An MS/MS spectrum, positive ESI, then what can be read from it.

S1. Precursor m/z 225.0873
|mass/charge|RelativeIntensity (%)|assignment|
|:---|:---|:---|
|225.087|100.0|precursor|
|208.059|2.0||
|207.113|2.3||
|207.076|10.3|C10H11N2O3+ (loss of H2O)|
|207.040|1.2||
|197.092|2.3|C9H13N2O3+ (loss of CO)|
|189.066|1.9|C10H9N2O2+ (loss of 2 H2O)|
|183.043|5.8||
|181.096|2.7|C9H13N2O2+ (loss of CO2)|
|181.061|1.4|C8H9N2O3+ (loss of C2H4O)|
|180.065|1.3|C9H10NO3+ (loss of CH3NO)|
|179.081|4.6|C9H11N2O2+ (loss of CH2O2)|
|179.048|1.4||
|179.013|0.8||
|166.098|1.2||
|166.050|1.1|C8H8NO3+ (loss of C2H5NO)|
|164.071|0.9|C9H10NO2+ (loss of CH3NO2)|
|163.087|2.8|C9H11N2O+ (loss of CH2O3)|
|161.071|1.2|C9H9N2O+ (loss of CH2O2 + H2O)|
|153.066|1.3|C7H9N2O2+ (loss of C3H4O2)|
|137.038|1.9||
|135.091|1.8|C8H11N2+ (loss of C2H2O4)|
|128.951|0.9||
|111.044|0.9|C6H7O2+ (loss of C4H6N2O2)|
|99.044|1.2|C5H7O2+ (loss of C5H6N2O2)|
|98.096|0.9||
|97.028|1.0|C5H5O2+ (loss of C5H8N2O2)|
|87.044|0.9|C4H7O2+ (loss of C6H6N2O2)|
ID: The ion is C10H13N2O4+. Confidence 0.99. Retention 53 s.

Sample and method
Source given for the study: environmental samples
MS platform: Q Exactive
Study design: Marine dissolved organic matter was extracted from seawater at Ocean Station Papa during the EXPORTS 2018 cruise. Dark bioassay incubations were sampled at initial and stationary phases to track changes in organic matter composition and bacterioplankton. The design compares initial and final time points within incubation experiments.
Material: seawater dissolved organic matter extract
Setting: dark incubation experiment
Extract: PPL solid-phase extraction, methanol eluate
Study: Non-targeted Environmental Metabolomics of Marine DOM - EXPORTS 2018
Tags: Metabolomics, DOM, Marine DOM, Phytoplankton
